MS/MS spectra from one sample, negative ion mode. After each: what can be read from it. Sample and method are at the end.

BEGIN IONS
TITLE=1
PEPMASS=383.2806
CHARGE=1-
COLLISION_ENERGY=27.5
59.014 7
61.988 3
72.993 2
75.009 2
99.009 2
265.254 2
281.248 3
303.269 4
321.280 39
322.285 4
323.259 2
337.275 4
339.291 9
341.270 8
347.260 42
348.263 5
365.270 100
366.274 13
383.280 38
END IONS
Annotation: C22H39O5-; most likely C22H40O5 as [M-H]-. No structure assigned.
Annotated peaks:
  m/z 59.014 C2H3O2-
  m/z 321.280 C21H37O2- (loss of CH2O3)
  m/z 339.291 C21H39O3- (loss of CO2)
  m/z 341.270 C20H37O4- (loss of C2H2O)
  m/z 347.260 C22H35O3- (loss of 2 H2O)
  m/z 365.270 C22H37O4- (loss of H2O)
  m/z 383.280 precursor

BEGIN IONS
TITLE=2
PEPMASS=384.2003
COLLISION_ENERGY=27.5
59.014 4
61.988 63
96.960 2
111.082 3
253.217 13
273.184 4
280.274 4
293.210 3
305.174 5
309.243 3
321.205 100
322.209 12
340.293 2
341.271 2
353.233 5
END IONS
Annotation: No confident match or formula.

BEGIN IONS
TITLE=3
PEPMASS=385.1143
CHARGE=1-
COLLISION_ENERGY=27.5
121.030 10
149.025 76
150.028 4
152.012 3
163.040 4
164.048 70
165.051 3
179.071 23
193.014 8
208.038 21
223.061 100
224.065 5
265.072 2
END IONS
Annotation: C17H21O10-; most likely C17H22O10 as [M-H]-. No structure assigned.
Ranked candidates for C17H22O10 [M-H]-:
  Sinapic acid O-glucoside, COc1cc(C=CC(=O)O)cc(OC)c1OC1OC(CO)C(O)C(O)C1O 0.49
  Sinapoylhexoside, COc1cc(C=CC(=O)OC2OC(CO)C(O)C(O)C2O)cc(OC)c1O 0.16
  none of these 0.35
Annotated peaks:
  m/z 121.030 C7H5O2-
  m/z 149.025 C8H5O3-
  m/z 164.048 C9H8O3-•
  m/z 179.071 C10H11O3-
  m/z 193.014 C9H5O5- (loss of C8H16O5)
  m/z 208.038 C10H8O5-•
  m/z 223.061 C11H11O5- (loss of C6H10O5)

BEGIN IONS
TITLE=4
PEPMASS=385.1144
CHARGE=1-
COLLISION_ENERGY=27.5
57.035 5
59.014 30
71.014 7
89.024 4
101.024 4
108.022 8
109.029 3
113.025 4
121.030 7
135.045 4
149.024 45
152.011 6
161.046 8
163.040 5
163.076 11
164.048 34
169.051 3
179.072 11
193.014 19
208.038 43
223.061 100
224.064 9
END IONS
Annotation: C17H21O10-; most likely C17H22O10 as [M-H]-. No structure assigned.
Ranked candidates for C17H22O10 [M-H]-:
  Sinapic acid O-glucoside, COc1cc(C=CC(=O)O)cc(OC)c1OC1OC(CO)C(O)C(O)C1O 0.49
  Sinapoylhexoside, COc1cc(C=CC(=O)OC2OC(CO)C(O)C(O)C2O)cc(OC)c1O 0.16
  none of these 0.35
Annotated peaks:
  m/z 57.035 C3H5O-
  m/z 59.014 C2H3O2-
  m/z 71.014 C3H3O2-
  m/z 89.024 C3H5O3-
  m/z 101.024 C4H5O3-
  m/z 121.030 C7H5O2-
  m/z 149.024 C8H5O3-
  m/z 161.046 C6H9O5-
  m/z 163.040 C9H7O3-
  m/z 163.076 C10H11O2-
  m/z 164.048 C9H8O3-•
  m/z 179.072 C10H11O3-
  m/z 193.014 C9H5O5- (loss of C8H16O5)
  m/z 208.038 C10H8O5-•
  m/z 223.061 C11H11O5- (loss of C6H10O5)

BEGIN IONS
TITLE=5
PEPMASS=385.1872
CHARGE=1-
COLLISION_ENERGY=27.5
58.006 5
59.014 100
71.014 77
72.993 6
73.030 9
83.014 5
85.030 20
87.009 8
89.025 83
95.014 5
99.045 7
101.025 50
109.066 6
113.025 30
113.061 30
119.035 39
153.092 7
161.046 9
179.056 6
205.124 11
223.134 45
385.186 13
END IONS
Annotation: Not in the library, but it fragments like 2-[1-hydroxy-1-(4-methoxyphenyl)propan-2-yl]oxy-6-(hydroxymethyl)oxane-3,4,5-triol (COc1ccc(C(O)C(C)OC2OC(CO)C(O)C(O)C2O)cc1) offset by +42.0470 = +C3H6. That gives C19H30O8 ([M-H]-). The formula is firmer than the structure.
Annotated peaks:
  m/z 59.014 C2H3O2-
  m/z 71.014 C3H3O2-
  m/z 72.993 C2HO3-
  m/z 73.030 C3H5O2-
  m/z 83.014 C4H3O2-
  m/z 85.030 C4H5O2-
  m/z 87.009 C3H3O3-
  m/z 89.025 C3H5O3-
  m/z 95.014 C5H3O2-
  m/z 101.025 C4H5O3-
  m/z 113.025 C5H5O3-
  m/z 113.061 C6H9O2-
  m/z 119.035 C4H7O4-
  m/z 161.046 C6H9O5-
  m/z 223.134 C13H19O3- (loss of C6H10O5)
  m/z 385.186 precursor

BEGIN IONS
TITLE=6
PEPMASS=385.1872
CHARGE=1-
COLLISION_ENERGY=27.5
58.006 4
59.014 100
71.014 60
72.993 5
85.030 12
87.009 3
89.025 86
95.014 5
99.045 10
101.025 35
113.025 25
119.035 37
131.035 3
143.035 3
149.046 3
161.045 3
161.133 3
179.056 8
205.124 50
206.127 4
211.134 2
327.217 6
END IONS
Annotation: C19H29O8-; most likely C19H30O8 as [M-H]-. No structure assigned.
Annotated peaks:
  m/z 59.014 C2H3O2-
  m/z 71.014 C3H3O2-
  m/z 72.993 C2HO3-
  m/z 85.030 C4H5O2-
  m/z 89.025 C3H5O3-
  m/z 95.014 C5H3O2-
  m/z 99.045 C5H7O2-
  m/z 101.025 C4H5O3-
  m/z 113.025 C5H5O3-
  m/z 119.035 C4H7O4-
  m/z 179.056 C6H11O6-
  m/z 205.124 C13H17O2- (loss of C6H12O6)

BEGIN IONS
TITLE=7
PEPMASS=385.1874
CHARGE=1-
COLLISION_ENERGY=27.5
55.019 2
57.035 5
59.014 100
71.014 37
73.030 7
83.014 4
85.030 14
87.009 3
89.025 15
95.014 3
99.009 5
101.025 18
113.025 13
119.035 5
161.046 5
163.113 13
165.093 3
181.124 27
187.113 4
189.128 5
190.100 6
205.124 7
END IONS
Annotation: C19H29O8-; most likely C19H30O8 as [M-H]-. No structure assigned.
Annotated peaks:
  m/z 57.035 C3H5O-
  m/z 59.014 C2H3O2-
  m/z 71.014 C3H3O2-
  m/z 73.030 C3H5O2-
  m/z 85.030 C4H5O2-
  m/z 89.025 C3H5O3-
  m/z 99.009 C4H3O3-
  m/z 101.025 C4H5O3-
  m/z 113.025 C5H5O3-
  m/z 119.035 C4H7O4-
  m/z 161.046 C6H9O5-
  m/z 163.113 C11H15O-
  m/z 181.124 C11H17O2-
  m/z 189.128 C13H17O- (loss of C6H12O7)
  m/z 205.124 C13H17O2- (loss of C6H12O6)

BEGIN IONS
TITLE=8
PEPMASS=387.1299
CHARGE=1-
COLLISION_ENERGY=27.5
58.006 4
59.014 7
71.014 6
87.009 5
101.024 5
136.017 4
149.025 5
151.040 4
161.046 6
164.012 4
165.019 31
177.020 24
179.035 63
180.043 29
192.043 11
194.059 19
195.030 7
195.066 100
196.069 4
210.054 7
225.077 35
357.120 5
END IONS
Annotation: C17H23O10-; most likely C17H24O10 as [M-H]-. No structure assigned.
Annotated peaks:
  m/z 59.014 C2H3O2-
  m/z 71.014 C3H3O2-
  m/z 87.009 C3H3O3-
  m/z 101.024 C4H5O3-
  m/z 149.025 C8H5O3-
  m/z 151.040 C8H7O3-
  m/z 161.046 C6H9O5-
  m/z 165.019 C8H5O4-
  m/z 177.020 C9H5O4-
  m/z 179.035 C9H7O4-
  m/z 180.043 C9H8O4-•
  m/z 192.043 C10H8O4-•
  m/z 194.059 C10H10O4-•
  m/z 195.030 C9H7O5- (loss of C8H16O5)
  m/z 195.066 C10H11O4- (loss of C7H12O6)
  m/z 225.077 C11H13O5- (loss of C6H10O5)
  m/z 357.120 C16H21O9- (loss of CH2O)

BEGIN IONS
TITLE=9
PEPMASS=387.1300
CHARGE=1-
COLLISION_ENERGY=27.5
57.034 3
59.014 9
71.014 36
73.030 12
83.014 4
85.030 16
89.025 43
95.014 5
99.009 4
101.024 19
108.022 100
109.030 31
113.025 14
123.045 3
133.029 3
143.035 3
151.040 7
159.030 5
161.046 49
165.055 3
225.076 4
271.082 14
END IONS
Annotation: C17H23O10-; most likely C17H24O10 as [M-H]-. No structure assigned.
Annotated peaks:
  m/z 59.014 C2H3O2-
  m/z 71.014 C3H3O2-
  m/z 73.030 C3H5O2-
  m/z 85.030 C4H5O2-
  m/z 89.025 C3H5O3-
  m/z 95.014 C5H3O2-
  m/z 99.009 C4H3O3-
  m/z 101.024 C4H5O3-
  m/z 108.022 C6H4O2-•
  m/z 109.030 C6H5O2-
  m/z 113.025 C5H5O3-
  m/z 151.040 C8H7O3-
  m/z 159.030 C6H7O5-
  m/z 161.046 C6H9O5-
  m/z 271.082 C12H15O7- (loss of C5H8O3)

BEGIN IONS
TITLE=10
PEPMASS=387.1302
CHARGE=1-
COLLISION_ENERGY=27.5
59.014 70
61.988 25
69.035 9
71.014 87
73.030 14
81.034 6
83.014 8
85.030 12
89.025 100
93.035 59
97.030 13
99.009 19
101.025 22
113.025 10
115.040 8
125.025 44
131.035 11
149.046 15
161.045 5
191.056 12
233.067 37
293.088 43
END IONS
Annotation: Level 2: Phenyl 6-O-[(2R,3R,4R)-3,4-dihydroxy-4-(hydroxymethyl)tetrahydro-2-furanyl]-beta-D-glucopyranoside | C17H24O10 | [M-H]- | OCC1(O)COC(OCC2OC(Oc3ccccc3)C(O)C(O)C2O)C1O A positional isomer or stereoisomer could give the same spectrum.
Annotated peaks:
  m/z 59.014 C2H3O2-
  m/z 69.035 C4H5O-
  m/z 71.014 C3H3O2-
  m/z 73.030 C3H5O2-
  m/z 81.034 C5H5O-
  m/z 83.014 C4H3O2-
  m/z 85.030 C4H5O2-
  m/z 89.025 C3H5O3-
  m/z 93.035 C6H5O-
  m/z 97.030 C5H5O2-
  m/z 99.009 C4H3O3-
  m/z 101.025 C4H5O3-
  m/z 113.025 C5H5O3-
  m/z 115.040 C5H7O3-
  m/z 125.025 C6H5O3-
  m/z 131.035 C5H7O4-
  m/z 149.046 C5H9O5-
  m/z 161.045 C6H9O5-
  m/z 191.056 C7H11O6- (loss of C10H12O4)
  m/z 233.067 C9H13O7- (loss of C8H10O3)
  m/z 293.088 C11H17O9- (loss of C6H6O)

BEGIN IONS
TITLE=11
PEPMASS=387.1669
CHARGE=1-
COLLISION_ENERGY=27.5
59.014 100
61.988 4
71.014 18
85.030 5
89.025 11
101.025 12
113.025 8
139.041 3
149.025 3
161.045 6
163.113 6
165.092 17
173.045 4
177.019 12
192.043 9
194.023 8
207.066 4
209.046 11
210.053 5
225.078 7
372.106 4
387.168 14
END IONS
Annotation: C18H27O9-; most likely C18H28O9 as [M-H]-. No structure assigned.
Annotated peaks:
  m/z 59.014 C2H3O2-
  m/z 71.014 C3H3O2-
  m/z 85.030 C4H5O2-
  m/z 89.025 C3H5O3-
  m/z 101.025 C4H5O3-
  m/z 113.025 C5H5O3-
  m/z 161.045 C6H9O5-
  m/z 163.113 C11H15O-
  m/z 165.092 C10H13O2-
  m/z 173.045 C7H9O5-
  m/z 177.019 C9H5O4-
  m/z 209.046 C10H9O5- (loss of C8H18O4)
  m/z 225.078 C11H13O5- (loss of C7H14O4)
  m/z 387.168 precursor

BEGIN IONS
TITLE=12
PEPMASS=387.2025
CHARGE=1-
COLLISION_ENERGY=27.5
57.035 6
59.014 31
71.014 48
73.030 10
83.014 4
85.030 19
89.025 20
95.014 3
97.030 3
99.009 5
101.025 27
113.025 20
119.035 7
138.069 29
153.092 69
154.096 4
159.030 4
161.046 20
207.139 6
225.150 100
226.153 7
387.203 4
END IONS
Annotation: Composition C19H31O8-; not identified further.
Annotated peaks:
  m/z 57.035 C3H5O-
  m/z 59.014 C2H3O2-
  m/z 71.014 C3H3O2-
  m/z 73.030 C3H5O2-
  m/z 83.014 C4H3O2-
  m/z 85.030 C4H5O2-
  m/z 89.025 C3H5O3-
  m/z 99.009 C4H3O3-
  m/z 101.025 C4H5O3-
  m/z 113.025 C5H5O3-
  m/z 119.035 C4H7O4-
  m/z 138.069 C8H10O2-•
  m/z 153.092 C9H13O2-
  m/z 161.046 C6H9O5-
  m/z 207.139 C13H19O2- (loss of C6H12O6)
  m/z 225.150 C13H21O3- (loss of C6H10O5)
  m/z 387.203 precursor

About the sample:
Study organism: Ilex latifolia
Instrument: Q Exactive
Data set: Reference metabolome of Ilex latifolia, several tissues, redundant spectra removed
